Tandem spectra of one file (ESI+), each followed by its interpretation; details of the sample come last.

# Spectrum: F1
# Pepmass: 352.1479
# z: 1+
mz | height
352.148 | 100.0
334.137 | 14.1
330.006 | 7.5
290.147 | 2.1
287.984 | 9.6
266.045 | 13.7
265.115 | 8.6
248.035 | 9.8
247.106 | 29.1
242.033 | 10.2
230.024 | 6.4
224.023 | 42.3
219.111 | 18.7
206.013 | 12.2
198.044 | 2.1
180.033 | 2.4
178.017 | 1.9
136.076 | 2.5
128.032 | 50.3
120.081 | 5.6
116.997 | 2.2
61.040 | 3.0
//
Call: The ion is C14H23N3NaO6+. Another ion of the same compound would help confirm this. Retention time: 67 s.
Peaks:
120.081 = C8H10N+
128.032 = C3H7NNaO3+
136.076 = C8H10NO+
219.111 = C10H16N2NaO2+
247.106 = C11H16N2NaO3+
265.115 = C11H18N2NaO4+
290.147 = C13H21N3NaO3+
334.137 = C14H21N3NaO5+
352.148 = precursor

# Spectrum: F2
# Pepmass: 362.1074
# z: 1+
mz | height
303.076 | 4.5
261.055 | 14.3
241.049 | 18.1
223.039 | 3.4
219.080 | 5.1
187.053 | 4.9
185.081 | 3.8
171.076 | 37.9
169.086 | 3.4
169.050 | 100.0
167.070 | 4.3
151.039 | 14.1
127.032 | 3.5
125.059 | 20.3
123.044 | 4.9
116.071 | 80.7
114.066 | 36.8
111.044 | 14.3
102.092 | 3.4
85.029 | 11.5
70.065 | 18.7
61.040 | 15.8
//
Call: The ion is C14H20NO10+. Retention time: 61 s.
Peaks:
85.029 = C4H5O2+
111.044 = C6H7O2+
123.044 = C7H7O2+
125.059 = C7H9O2+
151.039 = C8H7O3+
167.070 = C9H11O3+
169.050 = C8H9O4+

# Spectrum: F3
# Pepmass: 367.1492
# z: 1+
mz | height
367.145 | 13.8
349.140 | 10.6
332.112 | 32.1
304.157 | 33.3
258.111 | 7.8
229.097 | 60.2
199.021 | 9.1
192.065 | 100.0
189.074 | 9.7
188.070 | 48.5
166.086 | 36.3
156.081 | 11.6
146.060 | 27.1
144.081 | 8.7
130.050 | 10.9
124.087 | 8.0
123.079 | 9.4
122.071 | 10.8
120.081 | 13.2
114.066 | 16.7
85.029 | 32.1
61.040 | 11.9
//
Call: Likely formula C17H22N2O7 ([M+H]+, ion C17H23N2O7+). Retention time: 58 s.
Peaks:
85.029 = C4H5O2+
120.081 = C8H10N+
130.050 = C5H8NO3+
144.081 = C10H10N+
146.060 = C9H8NO+
156.081 = C11H10N+
166.086 = C9H12NO2+
188.070 = C11H10NO2+
192.065 = C10H10NO3+
229.097 = C13H13N2O2+
258.111 = C15H16NO3+
332.112 = C17H18NO6+
349.140 = C17H21N2O6+

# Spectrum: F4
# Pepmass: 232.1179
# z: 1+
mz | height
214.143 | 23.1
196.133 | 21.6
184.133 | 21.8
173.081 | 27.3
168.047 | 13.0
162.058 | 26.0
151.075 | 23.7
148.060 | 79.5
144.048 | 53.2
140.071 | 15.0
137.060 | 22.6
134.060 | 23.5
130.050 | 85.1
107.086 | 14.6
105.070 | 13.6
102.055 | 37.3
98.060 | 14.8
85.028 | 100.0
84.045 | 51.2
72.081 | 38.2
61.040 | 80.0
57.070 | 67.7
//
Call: Likely formula C10H17NO5 ([M+H]+, ion C10H18NO5+). Retention time: 69 s.
Peaks:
57.070 = C4H9+
72.081 = C4H10N+
84.045 = C4H6NO+
85.028 = C4H5O2+
98.060 = C5H8NO+
102.055 = C4H8NO2+
105.070 = C8H9+
107.086 = C8H11+
130.050 = C5H8NO3+
134.060 = C8H8NO+
137.060 = C8H9O2+
140.071 = C7H10NO2+
148.060 = C5H10NO4+
151.075 = C9H11O2+
173.081 = C8H13O4+
Structure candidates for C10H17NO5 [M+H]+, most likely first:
CC(C)CC(=O)NC(CCC(=O)O)C(=O)O (19%)
2-(2-methylbutanoylamino)pentanedioic acid, CCC(C)C(=O)NC(CCC(=O)O)C(=O)O (10%)
not listed (71%)

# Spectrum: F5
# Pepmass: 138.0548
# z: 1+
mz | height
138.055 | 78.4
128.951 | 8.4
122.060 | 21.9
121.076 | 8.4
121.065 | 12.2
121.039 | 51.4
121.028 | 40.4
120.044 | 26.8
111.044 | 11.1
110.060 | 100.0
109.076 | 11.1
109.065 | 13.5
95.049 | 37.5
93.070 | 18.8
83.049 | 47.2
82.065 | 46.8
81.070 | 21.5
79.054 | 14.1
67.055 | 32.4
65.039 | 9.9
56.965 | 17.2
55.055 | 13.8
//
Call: The ion is C7H8NO2+. Retention time: 72 s.
Peaks:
55.055 = C4H7+
65.039 = C5H5+
67.055 = C5H7+
79.054 = C6H7+
82.065 = C5H8N+
83.049 = C5H7O+
95.049 = C6H7O+
110.060 = C6H8NO+
111.044 = C6H7O2+
120.044 = C7H6NO+
121.028 = C7H5O2+
138.055 = precursor

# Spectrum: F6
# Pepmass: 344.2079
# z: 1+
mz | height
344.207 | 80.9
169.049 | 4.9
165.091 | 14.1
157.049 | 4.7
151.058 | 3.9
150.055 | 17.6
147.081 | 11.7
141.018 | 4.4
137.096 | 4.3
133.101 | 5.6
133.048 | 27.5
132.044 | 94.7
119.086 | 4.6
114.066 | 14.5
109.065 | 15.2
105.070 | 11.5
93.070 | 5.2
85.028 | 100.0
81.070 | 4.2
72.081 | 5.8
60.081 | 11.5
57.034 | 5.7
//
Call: [M+H]+ of CAR 10:2;O2, C17H29NO6 (rule-based lipid annotation). The places of the oxygens and of any double bond are not determined. Retention time: 58 s.
Peaks:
57.034 = C3H5O+
60.081 = C3H10N+
72.081 = C4H10N+
81.070 = C6H9+
85.028 = C4H5O2+
93.070 = C7H9+
105.070 = C8H9+
109.065 = C7H9O+
119.086 = C9H11+
132.044 = C8H6NO+
133.101 = C10H13+
137.096 = C9H13O+
141.018 = C6H5O4+
147.081 = C10H11O+
150.055 = C8H8NO2+
157.049 = C7H9O4+
165.091 = C10H13O2+
169.049 = C8H9O4+
344.207 = precursor

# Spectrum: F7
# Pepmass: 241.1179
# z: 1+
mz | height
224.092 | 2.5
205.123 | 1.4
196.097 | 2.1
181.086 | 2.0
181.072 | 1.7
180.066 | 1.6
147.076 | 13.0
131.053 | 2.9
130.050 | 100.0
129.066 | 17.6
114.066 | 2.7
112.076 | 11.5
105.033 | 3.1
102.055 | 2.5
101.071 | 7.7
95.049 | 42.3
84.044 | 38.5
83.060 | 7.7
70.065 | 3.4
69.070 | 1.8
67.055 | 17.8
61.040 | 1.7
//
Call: Level 2: C11H16N2O4 | [M+H]+ | CC=CC=CC(=O)NC(CCC(N)=O)C(=O)O Stereochemistry is not determined. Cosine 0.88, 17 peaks. Retention time: 64 s.
Peaks:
67.055 = C5H7+ (*C=CC=CC)
69.070 = C5H9+ (*C=CC=CC)
70.065 = C4H8N+
83.060 = C4H7N2+
84.044 = C4H6NO+
95.049 = C6H7O+ (*C(=O)C=CC=CC)
101.071 = C4H9N2O+
102.055 = C4H8NO2+
112.076 = C6H10NO+ (*NC(=O)C=CC=CC)
129.066 = C5H9N2O2+
130.050 = C5H8NO3+ (*C(CCC(N)=O)C(=O)O)
147.076 = C5H11N2O3+ (*NC(CCC(N)=O)C(=O)O)
181.086 = C10H13O3+
196.097 = C10H14NO3+
224.092 = C11H14NO4+

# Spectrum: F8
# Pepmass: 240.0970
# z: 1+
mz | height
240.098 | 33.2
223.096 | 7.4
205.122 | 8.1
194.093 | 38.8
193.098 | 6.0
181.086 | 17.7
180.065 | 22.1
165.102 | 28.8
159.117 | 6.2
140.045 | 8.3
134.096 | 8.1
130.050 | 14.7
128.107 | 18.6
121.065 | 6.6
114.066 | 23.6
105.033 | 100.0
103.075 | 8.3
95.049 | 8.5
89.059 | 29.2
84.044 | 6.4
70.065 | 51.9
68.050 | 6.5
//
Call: The ion is C10H14N3O4+. Retention time: 75 s.
Peaks:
68.050 = C4H6N+
70.065 = C4H8N+
84.044 = C4H6NO+
89.059 = C4H9O2+
95.049 = C6H7O+
103.075 = C5H11O2+
105.033 = C7H5O+
114.066 = C4H8N3O+
121.065 = C8H9O+
128.107 = C7H14NO+
130.050 = C5H8NO3+
134.096 = C9H12N+
140.045 = C5H6N3O2+
165.102 = C9H13N2O+
180.065 = C9H10NO3+
194.093 = C9H12N3O2+
240.098 = precursor

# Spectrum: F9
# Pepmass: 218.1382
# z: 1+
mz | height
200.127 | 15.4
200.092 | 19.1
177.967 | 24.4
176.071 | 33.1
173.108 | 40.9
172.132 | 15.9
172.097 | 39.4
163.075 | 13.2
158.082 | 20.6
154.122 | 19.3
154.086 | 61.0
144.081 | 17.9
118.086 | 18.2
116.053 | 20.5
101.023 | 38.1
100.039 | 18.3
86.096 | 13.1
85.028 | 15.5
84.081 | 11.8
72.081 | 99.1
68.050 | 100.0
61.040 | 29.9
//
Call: The ion is C10H20NO4+. Retention time: 58 s.
Peaks:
68.050 = C4H6N+
72.081 = C4H10N+
84.081 = C5H10N+
85.028 = C4H5O2+
86.096 = C5H12N+
100.039 = C4H6NO2+
101.023 = C4H5O3+
118.086 = C5H12NO2+
154.086 = C8H12NO2+
154.122 = C9H16NO+
158.082 = C7H12NO3+
172.097 = C8H14NO3+
172.132 = C9H18NO2+
200.127 = C10H18NO3+

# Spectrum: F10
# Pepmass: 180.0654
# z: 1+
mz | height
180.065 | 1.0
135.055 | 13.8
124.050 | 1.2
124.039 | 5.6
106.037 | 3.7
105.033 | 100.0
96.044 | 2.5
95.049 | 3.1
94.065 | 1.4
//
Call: The ion is C9H10NO3+. Retention time: 64 s.
Peaks:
105.033 = C7H5O+
124.039 = C6H6NO2+
180.065 = precursor

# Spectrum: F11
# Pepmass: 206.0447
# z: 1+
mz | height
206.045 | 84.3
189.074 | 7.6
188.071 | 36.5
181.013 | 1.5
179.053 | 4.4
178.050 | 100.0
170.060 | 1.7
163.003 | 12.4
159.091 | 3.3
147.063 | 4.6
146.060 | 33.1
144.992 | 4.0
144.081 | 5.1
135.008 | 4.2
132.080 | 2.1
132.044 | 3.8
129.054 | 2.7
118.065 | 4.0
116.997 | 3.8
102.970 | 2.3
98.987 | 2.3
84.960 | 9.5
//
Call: Likely formula C10H7NO4 ([M+H]+, ion C10H8NO4+). Retention time: 63 s.
Peaks:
118.065 = C8H8N+
178.050 = C9H8NO3+
206.045 = precursor
Structure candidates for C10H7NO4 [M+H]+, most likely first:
xanthurenic acid, O=C(O)c1cc(O)c2cccc(O)c2n1 (22%)
6-hydroxykynurenic acid, O=C(O)c1cc(=O)c2cc(O)ccc2[nH]1 (4%)
not listed (74%)

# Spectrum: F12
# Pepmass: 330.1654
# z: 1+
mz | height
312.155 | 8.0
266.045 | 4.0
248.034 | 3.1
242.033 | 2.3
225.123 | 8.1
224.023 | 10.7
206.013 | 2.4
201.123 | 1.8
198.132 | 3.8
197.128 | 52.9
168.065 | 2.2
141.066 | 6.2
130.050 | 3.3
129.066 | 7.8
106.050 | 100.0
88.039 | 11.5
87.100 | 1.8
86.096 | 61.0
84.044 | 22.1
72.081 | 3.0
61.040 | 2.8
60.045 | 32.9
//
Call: The ion is C14H24N3O6+. Retention time: 64 s.
Peaks:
60.045 = C2H6NO+
84.044 = C4H6NO+
86.096 = C5H12N+
88.039 = C3H6NO2+
106.050 = C3H8NO3+
129.066 = C5H9N2O2+
141.066 = C6H9N2O2+
197.128 = C10H17N2O2+
225.123 = C11H17N2O3+
312.155 = C14H22N3O5+
Structure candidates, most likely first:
Glu-Leu-Ser, CC(C)CC(NC(=O)C(N)CCC(=O)O)C(=O)NC(CO)C(=O)O as [M+H-H2O]+ (12%)
CC(C)CC(NC(=O)C1CCC(=O)N1)C(=O)NC(CO)C(=O)O as [M+H]+ (in silico) (7%)
Glu-Ile-Ser, CCC(C)C(NC(=O)C(N)CCC(=O)O)C(=O)NC(CO)C(=O)O as [M+H-H2O]+ (4%)
not listed (77%)

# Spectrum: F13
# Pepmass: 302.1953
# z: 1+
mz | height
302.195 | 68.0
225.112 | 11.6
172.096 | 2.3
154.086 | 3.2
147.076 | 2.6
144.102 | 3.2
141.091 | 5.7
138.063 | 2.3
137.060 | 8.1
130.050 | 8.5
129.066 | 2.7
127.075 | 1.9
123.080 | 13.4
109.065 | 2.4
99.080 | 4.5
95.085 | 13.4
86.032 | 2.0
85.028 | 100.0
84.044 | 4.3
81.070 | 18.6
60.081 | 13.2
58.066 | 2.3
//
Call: Fragments are those of a acylcarnitine. Mass fits CAR 8:1;O, C15H27NO5, as [M+H]+. The places of the oxygens and of any double bond are not determined. Retention time: 71 s.
Peaks:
60.081 = C3H10N+
81.070 = C6H9+
84.044 = C4H6NO+
85.028 = C4H5O2+
95.085 = C7H11+
99.080 = C6H11O+
123.080 = C8H11O+
130.050 = C5H8NO3+
137.060 = C8H9O2+
141.091 = C8H13O2+
225.112 = C12H17O4+
302.195 = precursor

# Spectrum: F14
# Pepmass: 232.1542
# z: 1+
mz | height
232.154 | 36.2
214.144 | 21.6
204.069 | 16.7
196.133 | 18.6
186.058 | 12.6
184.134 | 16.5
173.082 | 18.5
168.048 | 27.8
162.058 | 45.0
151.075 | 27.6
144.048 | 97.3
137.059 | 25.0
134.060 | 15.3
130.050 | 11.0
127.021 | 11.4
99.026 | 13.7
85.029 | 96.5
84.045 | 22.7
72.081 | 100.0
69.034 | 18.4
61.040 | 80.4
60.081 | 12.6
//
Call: CAR 4:0, C11H21NO4, [M+H]+; acylcarnitine by its class-specific fragments. The spectrum gives chain length, not branching or attachment site. Retention time: 67 s.
Peaks:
60.081 = C3H10N+
69.034 = C4H5O+
72.081 = C4H10N+
84.045 = C4H6NO+
85.029 = C4H5O2+
130.050 = C5H8NO3+
134.060 = C8H8NO+
137.059 = C8H9O2+
151.075 = C9H11O2+
184.134 = C10H18NO2+
196.133 = C11H18NO2+
214.144 = C11H20NO3+
232.154 = precursor

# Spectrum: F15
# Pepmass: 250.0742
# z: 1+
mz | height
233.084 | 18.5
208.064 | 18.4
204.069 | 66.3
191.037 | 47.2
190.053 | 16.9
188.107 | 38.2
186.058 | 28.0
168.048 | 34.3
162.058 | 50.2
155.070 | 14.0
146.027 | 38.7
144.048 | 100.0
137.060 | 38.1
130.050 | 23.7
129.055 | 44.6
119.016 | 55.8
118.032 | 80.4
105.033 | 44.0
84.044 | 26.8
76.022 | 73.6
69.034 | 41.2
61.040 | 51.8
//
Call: Likely formula C9H15NO5S ([M+H]+, ion C9H16NO5S+). Retention time: 59 s.
Peaks:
69.034 = C4H5O+
76.022 = C2H6NS+
84.044 = C4H6NO+
105.033 = C7H5O+
118.032 = C4H8NOS+
119.016 = C4H7O2S+
129.055 = C6H9O3+
130.050 = C5H8NO3+
137.060 = C8H9O2+
144.048 = C6H10NOS+
146.027 = C5H8NO2S+
155.070 = C8H11O3+
162.058 = C6H12NO2S+
168.048 = C8H10NOS+
186.058 = C8H12NO2S+
190.053 = C7H12NO3S+
191.037 = C7H11O4S+
204.069 = C8H14NO3S+
208.064 = C7H14NO4S+
Structure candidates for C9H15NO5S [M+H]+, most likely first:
CC(=O)NC(CSCC(C)C(=O)O)C(=O)O (35%)
3-[(2R)-2-acetamido-2-carboxyethyl]sulfanylbutanoic acid, CC(=O)NC(CSC(C)CC(=O)O)C(=O)O (26%)
not listed (39%)

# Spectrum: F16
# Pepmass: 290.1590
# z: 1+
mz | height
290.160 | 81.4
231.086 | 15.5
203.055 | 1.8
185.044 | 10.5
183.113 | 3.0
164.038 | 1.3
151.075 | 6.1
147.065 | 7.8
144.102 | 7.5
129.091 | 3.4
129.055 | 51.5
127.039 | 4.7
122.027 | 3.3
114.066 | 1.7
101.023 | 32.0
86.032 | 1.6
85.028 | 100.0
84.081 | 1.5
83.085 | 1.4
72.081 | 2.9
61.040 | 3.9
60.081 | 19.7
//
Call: [M+H]+ of CAR 6:1;O2, C13H23NO6 (rule-based lipid annotation). Retention time: 60 s.
Peaks:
60.081 = C3H10N+
85.028 = C4H5O2+
101.023 = C4H5O3+
127.039 = C6H7O3+
129.055 = C6H9O3+
144.102 = C7H14NO2+
147.065 = C6H11O4+
151.075 = C9H11O2+
231.086 = C10H15O6+
290.160 = precursor

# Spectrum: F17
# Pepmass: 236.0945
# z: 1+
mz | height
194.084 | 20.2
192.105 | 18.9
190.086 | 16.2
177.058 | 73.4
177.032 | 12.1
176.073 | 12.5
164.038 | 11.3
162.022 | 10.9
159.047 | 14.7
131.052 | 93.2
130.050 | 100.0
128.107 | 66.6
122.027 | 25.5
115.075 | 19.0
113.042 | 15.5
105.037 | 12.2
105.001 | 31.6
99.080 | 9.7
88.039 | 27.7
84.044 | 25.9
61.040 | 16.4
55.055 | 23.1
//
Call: Likely formula C9H17NO4S ([M+H]+, ion C9H18NO4S+). Retention time: 59 s.
Peaks:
55.055 = C4H7+
84.044 = C4H6NO+
88.039 = C3H6NO2+
99.080 = C6H11O+
105.001 = C3H5O2S+
105.037 = C4H9OS+
113.042 = C6H9S+
115.075 = C6H11O2+
122.027 = C3H8NO2S+
128.107 = C7H14NO+
130.050 = C5H8NO3+
131.052 = C6H11OS+
159.047 = C7H11O2S+
162.022 = C5H8NO3S+
164.038 = C5H10NO3S+
176.073 = C7H14NO2S+
177.058 = C7H13O3S+
192.105 = C8H18NO2S+
194.084 = C7H16NO3S+
Structure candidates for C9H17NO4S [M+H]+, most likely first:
2-acetamido-3-(4-hydroxybutan-2-ylsulfanyl)propanoic acid, CC(=O)NC(CSC(C)CCO)C(=O)O (12%)
CC(=O)NC(CSCC(C)CO)C(=O)O (5%)
not listed (83%)

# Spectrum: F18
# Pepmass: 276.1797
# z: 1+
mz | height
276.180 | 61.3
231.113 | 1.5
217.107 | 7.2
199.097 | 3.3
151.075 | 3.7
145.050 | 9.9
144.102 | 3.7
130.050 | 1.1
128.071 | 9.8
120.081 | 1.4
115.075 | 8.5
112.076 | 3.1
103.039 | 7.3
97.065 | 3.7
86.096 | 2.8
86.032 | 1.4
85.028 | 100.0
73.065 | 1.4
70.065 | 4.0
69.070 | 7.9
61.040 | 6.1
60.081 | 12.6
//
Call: Lipid: CAR 6:0;O (C13H25NO5, [M+H]+). Only the carbons, unsaturation and extra oxygens of the chain are known. Retention time: 62 s.
Peaks:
60.081 = C3H10N+
69.070 = C5H9+
85.028 = C4H5O2+
103.039 = C4H7O3+
115.075 = C6H11O2+
128.071 = C6H10NO2+
145.050 = C6H9O4+
217.107 = C10H17O5+
276.180 = precursor

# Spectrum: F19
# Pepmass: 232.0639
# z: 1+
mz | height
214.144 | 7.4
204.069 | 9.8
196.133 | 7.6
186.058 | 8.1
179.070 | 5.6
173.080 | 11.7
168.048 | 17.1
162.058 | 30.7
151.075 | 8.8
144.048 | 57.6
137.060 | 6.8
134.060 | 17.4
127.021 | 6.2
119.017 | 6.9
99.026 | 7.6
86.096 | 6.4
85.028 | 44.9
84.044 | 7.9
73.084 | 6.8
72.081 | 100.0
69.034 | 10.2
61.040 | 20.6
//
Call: The ion is C9H14NO4S+. Retention time: 64 s.
Peaks:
69.034 = C4H5O+
72.081 = C4H10N+
84.044 = C4H6NO+
85.028 = C4H5O2+
86.096 = C5H12N+
99.026 = C5H7S+
119.017 = C4H7O2S+
127.021 = C6H7OS+
134.060 = C8H8NO+
137.060 = C8H9O2+
144.048 = C6H10NOS+
151.075 = C9H11O2+
162.058 = C6H12NO2S+
168.048 = C8H10NOS+
173.080 = C8H13O4+
186.058 = C8H12NO2S+
204.069 = C8H14NO3S+
Structure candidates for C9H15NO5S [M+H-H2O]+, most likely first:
CC(=O)NC(CSCC(C)C(=O)O)C(=O)O (7%)
CC(=O)NC(CSCCCC(=O)O)C(=O)O (in silico) (3%)
not listed (90%)

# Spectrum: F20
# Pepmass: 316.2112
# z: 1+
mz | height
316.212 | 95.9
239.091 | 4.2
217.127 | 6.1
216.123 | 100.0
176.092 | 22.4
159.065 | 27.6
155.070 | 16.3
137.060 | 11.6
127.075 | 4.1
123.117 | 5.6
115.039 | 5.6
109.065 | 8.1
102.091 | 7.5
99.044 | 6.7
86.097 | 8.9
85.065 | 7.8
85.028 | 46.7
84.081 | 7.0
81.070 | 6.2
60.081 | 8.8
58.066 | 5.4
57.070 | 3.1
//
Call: CAR 9:1;O, C16H29NO5, [M+H]+; acylcarnitine by its class-specific fragments. Only the carbons, unsaturation and extra oxygens of the chain are known. Retention time: 74 s.
Peaks:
58.066 = C3H8N+
60.081 = C3H10N+
81.070 = C6H9+
84.081 = C5H10N+
85.028 = C4H5O2+
85.065 = C5H9O+
86.097 = C5H12N+
99.044 = C5H7O2+
102.091 = C5H12NO+
109.065 = C7H9O+
115.039 = C5H7O3+
123.117 = C9H15+
127.075 = C7H11O2+
137.060 = C8H9O2+
155.070 = C8H11O3+
159.065 = C7H11O4+
176.092 = C7H14NO4+
216.123 = C10H18NO4+
316.212 = precursor

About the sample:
Organism: Homo sapiens
Acquired on: Q Exactive
Preparation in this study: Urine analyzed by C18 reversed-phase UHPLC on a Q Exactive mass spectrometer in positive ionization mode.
Method: C18 RP-UHPLC positive mode, Q Exactive
Material: urine
Clinical group: type 1 diabetes
Title: SEED Grants - - Urine
MassIVE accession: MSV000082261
